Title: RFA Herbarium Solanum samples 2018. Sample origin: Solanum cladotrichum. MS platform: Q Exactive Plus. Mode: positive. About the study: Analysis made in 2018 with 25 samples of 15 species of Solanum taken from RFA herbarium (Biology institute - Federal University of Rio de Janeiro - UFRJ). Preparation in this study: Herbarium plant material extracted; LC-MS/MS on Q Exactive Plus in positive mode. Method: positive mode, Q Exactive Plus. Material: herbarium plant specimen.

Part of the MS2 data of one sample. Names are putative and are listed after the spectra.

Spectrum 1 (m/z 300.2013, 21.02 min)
strong (>30%): 283.1743 [C12H27O7+] 89.0600 [C4H9O2+] 133.0857 [C6H13O3+]
medium (5-30%): 177.1118
weak (<5%): 195.1223 239.1482
Spectrum 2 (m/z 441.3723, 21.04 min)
strong (>30%): 441.3720 [C30H49O2+ (precursor)]
medium (5-30%): 109.1013 [C8H13+] 423.3614 [C30H47O+] 95.0857 [C7H11+] 135.1165 [C10H15+] 81.0702 [C6H9+] 121.1011 [C9H13+] 203.1790 [C15H23+] 413.3757 231.2106 [C17H27+] 149.1321 [C11H17+] 123.1167 [C9H15+] 205.1946 [C15H25+] 175.1484 [C13H19+] 177.1638 [C13H21+] 189.1633 [C14H21+]
weak (<5%): 217.1945 [C16H25+] 107.0857 [C8H11+] 137.1324 [C10H17+] 163.1476 [C12H19+] 161.1325 [C12H17+] 191.1797 [C14H23+] 193.1588 [C13H21O+] 119.0857 [C9H11+] 133.1015 [C10H13+] 233.1899 [C16H25O+] 147.1166 [C11H15+] 229.1950 [C17H25+]
Spectrum 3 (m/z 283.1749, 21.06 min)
strong (>30%): 89.0600 [C4H9O2+] 133.0857 [C6H13O3+] 283.1746 [C12H27O7+ (precursor)]
medium (5-30%): 177.1118 [C8H17O4+]
weak (<5%): 130.0862 239.1480 [C10H23O6+] 107.0704 195.1222 [C8H19O5+]
Spectrum 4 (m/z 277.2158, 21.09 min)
strong (>30%): 277.2156 [C18H29O2+ (precursor)]
medium (5-30%): 135.1166 [C10H15+] 121.1011 [C9H13+] 93.0701 [C7H9+] 107.0856 [C8H11+] 149.1323 [C11H17+] 81.0703 [C6H9+] 95.0857 [C7H11+] 79.0546 [C6H7+] 67.0548 [C5H7+] 109.1012 [C8H13+] 133.1011 [C10H13+] 259.2057 [C18H27O+] 147.1164 [C11H15+] 69.0704 [C5H9+]
weak (<5%): 83.0859 [C6H11+] 163.1481 [C12H19+] 161.1323 [C12H17+] 151.1112 [C10H15O+] 235.1681 [C15H23O2+] 119.0856 [C9H11+] 105.0699 [C8H9+] 137.0593 [C8H9O2+] 55.0548 [C4H7+] 221.1533 [C14H21O2+] 91.0542 [C7H7+] 159.1166 [C12H15+] 241.1945 [C18H25+]
Spectrum 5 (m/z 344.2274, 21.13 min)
strong (>30%): 327.2005 [C14H31O8+] 89.0600 [C4H9O2+] 133.0857 [C6H13O3+]
medium (5-30%): 177.1118 [C8H17O4+] 344.2276 [C14H34NO8+ (precursor)]
weak (<5%): 239.1486 221.1376 283.1750
Spectrum 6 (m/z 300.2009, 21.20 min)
strong (>30%): 283.1743 [C12H27O7+] 89.0600 [C4H9O2+] 133.0856 [C6H13O3+]
medium (5-30%): 177.1115
weak (<5%): 239.1480 67.9122 195.1224
Spectrum 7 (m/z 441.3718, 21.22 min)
strong (>30%): 233.1894 [C16H25O+] 441.3716 [C30H49O2+ (precursor)]
medium (5-30%): 423.3615 [C30H47O+] 109.1011 [C8H13+] 203.1792 [C15H23+] 95.0857 [C7H11+]
weak (<5%): 149.1322 [C11H17+] 121.1008 [C9H13+] 217.1944 [C16H25+] 123.1167 107.0855 133.1008 81.0701 95.0493 147.1168 177.1635 135.1162 191.1798 161.1322 193.1589
Spectrum 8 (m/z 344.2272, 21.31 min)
strong (>30%): 327.2004 [C14H31O8+] 89.0599 [C4H9O2+] 133.0856 [C6H13O3+]
medium (5-30%): 177.1117 [C8H17O4+] 344.2274 [C14H34NO8+ (precursor)]
weak (<5%): 283.1737 239.1489
Spectrum 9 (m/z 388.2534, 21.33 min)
strong (>30%): 371.2264 [C16H35O9+] 89.0599 [C4H9O2+] 133.0856 [C6H13O3+]
medium (5-30%): 388.2489 177.1115 [C8H17O4+]
weak (<5%): 68.0169 283.1757 327.2020 87.0445
Spectrum 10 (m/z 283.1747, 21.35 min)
strong (>30%): 89.0599 [C4H9O2+] 133.0856 [C6H13O3+] 283.1744 [C12H27O7+ (precursor)]
medium (5-30%): 177.1116 [C8H17O4+]
weak (<5%): 130.0859 195.1220 [C8H19O5+] 239.1476 [C10H23O6+] 107.0703
Spectrum 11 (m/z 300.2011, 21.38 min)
strong (>30%): 283.1742 [C12H27O7+] 89.0599 [C4H9O2+] 133.0857 [C6H13O3+]
medium (5-30%): 177.1117
weak (<5%): 195.1222 239.1472
Spectrum 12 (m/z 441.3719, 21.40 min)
strong (>30%): 423.3609 [C30H47O+] 233.1893 [C16H25O+] 441.3721 [C30H49O2+ (precursor)] 109.1013 [C8H13+] 203.1789 [C15H23+] 135.1167 [C10H15+]
medium (5-30%): 121.1011 [C9H13+] 95.0857 [C7H11+] 191.1792 [C14H23+] 123.1166 [C9H15+] 107.0854 [C8H11+] 81.0702 [C6H9+] 149.1322 [C11H17+] 133.1009 [C10H13+] 163.1477 [C12H19+] 177.1638 [C13H21+] 119.0853 [C9H11+] 147.1163 [C11H15+] 161.1320 [C12H17+] 187.1476 [C14H19+] 289.2526 [C20H33O+] 93.0699 [C7H9+] 137.1319 [C10H17+] 405.3505 [C30H45+] 83.0858 [C6H11+] 175.1479 [C13H19+] 69.0701 [C5H9+] 217.1939 [C16H25+]
Spectrum 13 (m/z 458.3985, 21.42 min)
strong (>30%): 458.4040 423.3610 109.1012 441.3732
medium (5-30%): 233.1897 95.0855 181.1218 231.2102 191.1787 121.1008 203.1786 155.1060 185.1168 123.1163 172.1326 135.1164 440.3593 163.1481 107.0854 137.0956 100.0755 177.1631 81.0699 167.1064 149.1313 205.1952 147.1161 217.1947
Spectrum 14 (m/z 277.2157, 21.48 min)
strong (>30%): 277.2155 [C18H29O2+ (precursor)]
medium (5-30%): 135.1166 [C10H15+] 121.1011 [C9H13+] 93.0701 [C7H9+] 107.0856 [C8H11+] 149.1321 [C11H17+] 81.0703 [C6H9+] 67.0547 [C5H7+] 95.0857 [C7H11+] 79.0546 [C6H7+] 133.1011 [C10H13+] 147.1160 [C11H15+] 259.2052 [C18H27O+] 109.1013 [C8H13+]
weak (<5%): 69.0704 [C5H9+] 105.0699 [C8H9+] 163.1479 [C12H19+] 161.1320 [C12H17+] 151.1112 [C10H15O+] 83.0859 [C6H11+] 241.1941 [C18H25+] 175.1481 [C13H19+] 71.0859 [C5H11+] 119.0853 [C9H11+] 221.1528 [C14H21O2+] 97.1012 [C7H13+] 179.1426 [C12H19O+] 111.0804 [C7H11O+]
Spectrum 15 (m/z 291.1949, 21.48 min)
strong (>30%): 291.1946 [C18H27O3+ (precursor)] 273.1841 [C18H25O2+]
medium (5-30%): 81.0702 [C6H9+] 147.0801 [C10H11O+] 119.0852 [C9H11+] 145.1006 [C11H13+] 189.1116 125.0959 [C8H13O+] 131.0852 [C10H11+] 97.1014 [C7H13+] 255.1735 [C18H23O+] 107.0857 [C8H11+] 135.0803 [C9H11O+] 109.1011 [C8H13+] 93.0699 [C7H9+] 249.1486 [C15H21O3+] 245.1887 [C17H25O+]
weak (<5%): 117.0697 [C9H9+] 159.1164 [C12H15+] 91.0543 [C7H7+] 95.0857 [C7H11+] 83.0856 [C6H11+] 105.0698 [C8H9+] 109.0649 [C7H9O+] 143.0850 [C11H11+] 161.0956 [C11H13O+] 67.0545 [C5H7+] 79.0545 [C6H7+]
Spectrum 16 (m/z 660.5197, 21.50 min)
strong (>30%): 643.4915 [C40H67O6+] 625.4819 [C40H65O5+] 181.1217 [C11H17O2+] 301.1795 [C19H25O3+]
medium (5-30%): 308.2934 [C20H38NO+] 607.4698 [C40H63O4+] 319.1904 [C19H27O4+] 337.2101 347.1834 445.3664 [C29H49O3+] 619.4689 353.3503 336.2057 205.1221 [C13H17O2+] 403.3561 [C27H47O2+] 211.0935 81.0699 [C6H9+] 427.3545 329.1729 277.2156 [C18H29O2+] 83.0857 [C6H11+]
weak (<5%): 109.1010 [C8H13+] 179.1426 [C12H19O+] 95.0854 [C7H11+] 429.3335 135.1167 [C10H15+] 57.0703 [C4H9+] 151.0750
Spectrum 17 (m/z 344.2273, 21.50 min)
strong (>30%): 327.2004 [C14H31O8+] 89.0599 [C4H9O2+] 133.0857 [C6H13O3+]
medium (5-30%): 177.1118 [C8H17O4+] 344.2272 [C14H34NO8+ (precursor)]
weak (<5%): 283.1763 221.1377
Spectrum 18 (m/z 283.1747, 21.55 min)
strong (>30%): 89.0599 [C4H9O2+] 133.0856 [C6H13O3+] 283.1744 [C12H27O7+ (precursor)]
medium (5-30%): 177.1117 [C8H17O4+]
weak (<5%): 195.1221 [C8H19O5+] 130.0860 239.1481 [C10H23O6+] 107.0702
Spectrum 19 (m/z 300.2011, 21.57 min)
strong (>30%): 283.1743 [C12H27O7+] 89.0599 [C4H9O2+] 133.0857 [C6H13O3+]
medium (5-30%): 177.1117
weak (<5%): 239.1477 195.1223
Spectrum 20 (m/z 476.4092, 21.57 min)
strong (>30%): 459.3820 [C30H51O3+] 441.3720 [C30H49O2+]
medium (5-30%): 423.3604 [C30H47O+] 89.0600 459.2768 133.0855 231.2096 [C17H27+] 205.1938 [C15H25+] 476.4094 [C30H54NO3+ (precursor)] 95.0855 [C7H11+] 249.1830 109.1013 [C8H13+]
weak (<5%): 217.1943 [C16H25+] 211.1685 [C13H23O2+] 121.1010 193.1583 177.1631 139.1115 175.1478 149.1320 203.1784 257.2257 137.1320 191.1789 231.1737 147.1164 123.1164 189.1640
Spectrum 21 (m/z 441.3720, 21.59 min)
strong (>30%): 441.3716 [C30H49O2+ (precursor)]
medium (5-30%): 423.3609 [C30H47O+] 109.1012 [C8H13+] 231.2099 [C17H27+] 193.1583 [C13H21O+] 95.0857 [C7H11+] 211.1687 [C13H23O2+] 121.1010 [C9H13+] 135.1168 [C10H15+] 217.1946 [C16H25+] 149.1323 [C11H17+] 123.1166 [C9H15+]
weak (<5%): 175.1476 [C13H19+] 81.0703 [C6H9+] 203.1787 [C15H23+] 191.1786 [C14H23+] 133.1011 [C10H13+] 139.1115 [C9H15O+] 107.0856 [C8H11+] 177.1631 [C13H21+] 189.1636 [C14H21+] 229.1942 [C17H25+] 137.1322 [C10H17+] 147.1169 [C11H15+] 405.3530 161.1327 [C12H17+] 205.1949 [C15H25+] 151.1476 [C11H19+]
Spectrum 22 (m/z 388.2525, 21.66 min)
strong (>30%): 371.2265 [C16H35O9+] 89.0600 [C4H9O2+] 133.0857 [C6H13O3+]
medium (5-30%): 388.2535 [C16H38NO9+ (precursor)] 177.1116 [C8H17O4+]
weak (<5%): 68.0170 221.1384 87.0441 283.1746 130.0862 327.2011

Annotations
1 (300.2013): [M+NH4]+ of C12H26O7: Hexaethylene glycol, OCCOCCOCCOCCOCCOCCO. Class: Organooxygen compounds.
Chance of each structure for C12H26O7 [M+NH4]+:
  Hexaethylene glycol, OCCOCCOCCOCCOCCOCCO: 0.94
  none of these: 0.06
2 (441.3723): The ion is C30H49O2+. Class: Prenol lipids.
3 (283.1749): [M+H]+, C12H26O7, OCCOCCOCCOCCOCCOCCO, Hexaethylene glycol [level 2]. Belongs to Organic oxygen compounds / Organooxygen compounds. Possibly an in-source product of 1.
4 (277.2158): The ion is C18H29O2+. (p = 1.00)
5 (344.2274): [M+NH4]+ of C14H30O8: heptaethylene glycol, OCCOCCOCCOCCOCCOCCOCCO. Class: Organooxygen compounds.
Chance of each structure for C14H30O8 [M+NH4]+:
  heptaethylene glycol, OCCOCCOCCOCCOCCOCCOCCO: 0.95
  none of these: 0.05
6 (300.2009): [M+NH4]+ of C12H26O7: Hexaethylene glycol, OCCOCCOCCOCCOCCOCCO. Class: Organooxygen compounds.
Chance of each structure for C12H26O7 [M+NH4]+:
  Hexaethylene glycol, OCCOCCOCCOCCOCCOCCO: 0.93
  none of these: 0.07
7 (441.3718): The ion is C30H49O2+. Class: Prenol lipids.
8 (344.2272): [M+NH4]+ of C14H30O8: heptaethylene glycol, OCCOCCOCCOCCOCCOCCOCCO. Class: Organooxygen compounds. (p = 0.95).
Chance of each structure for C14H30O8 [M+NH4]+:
  heptaethylene glycol, OCCOCCOCCOCCOCCOCCOCCO: 0.95
  none of these: 0.05
9 (388.2534): [M+NH4]+ of C16H34O9: Octaethylene glycol, OCCOCCOCCOCCOCCOCCOCCOCCO. Class: Organooxygen compounds. (p = 0.92).
Chance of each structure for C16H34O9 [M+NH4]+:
  Octaethylene glycol, OCCOCCOCCOCCOCCOCCOCCOCCO: 0.92
  none of these: 0.08
10 (283.1747): Level 2: Hexaethylene glycol | C12H26O7 | [M+H]+ | OCCOCCOCCOCCOCCOCCO. Belongs to Organic oxygen compounds > Organooxygen compounds. May be an in-source fragment of 11.
11 (300.2011): [M+NH4]+ of C12H26O7: Hexaethylene glycol, OCCOCCOCCOCCOCCOCCO. Class: Organooxygen compounds.
Chance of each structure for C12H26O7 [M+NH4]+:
  Hexaethylene glycol, OCCOCCOCCOCCOCCOCCO: 0.94
  none of these: 0.06
12 (441.3719): The ion is C30H49O2+. Class: Prenol lipids. (p = 1.00)
13 (458.3985): Unknown.
14 (277.2157): The ion is C18H29O2+. (p = 1.00)
15 (291.1949): The ion is C18H27O3+.
16 (660.5197): The ion is C40H70NO6+. (p = 0.93)
17 (344.2273): [M+NH4]+ of C14H30O8: heptaethylene glycol, OCCOCCOCCOCCOCCOCCOCCO. Class: Organooxygen compounds. (p = 0.95).
Chance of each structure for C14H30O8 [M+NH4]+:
  heptaethylene glycol, OCCOCCOCCOCCOCCOCCOCCO: 0.95
  none of these: 0.05
18 (283.1747): [M+H]+, C12H26O7, O(CCOCCOCCO)CCOCCOCCO, Hexaethylene glycol [level 2] Stereochemistry is not determined. (Organooxygen compounds) Co-elutes with 19, which gives this ion as a fragment: possibly formed in the source.
19 (300.2011): [M+NH4]+ of C12H26O7: Hexaethylene glycol, OCCOCCOCCOCCOCCOCCO. Class: Organooxygen compounds.
Chance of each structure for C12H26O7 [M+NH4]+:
  Hexaethylene glycol, OCCOCCOCCOCCOCCOCCO: 0.94
  none of these: 0.06
20 (476.4092): The ion is C30H54NO3+. (p = 1.00)
21 (441.3720): The ion is C30H49O2+. Class: Prenol lipids. Co-elutes with 20, which gives this ion as a fragment: possibly formed in the source.
22 (388.2525): [M+NH4]+ of C16H34O9: Octaethylene glycol, OCCOCCOCCOCCOCCOCCOCCOCCO. Class: Organooxygen compounds. (p = 0.92).
Chance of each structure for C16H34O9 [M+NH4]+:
  Octaethylene glycol, OCCOCCOCCOCCOCCOCCOCCOCCO: 0.92
  none of these: 0.08
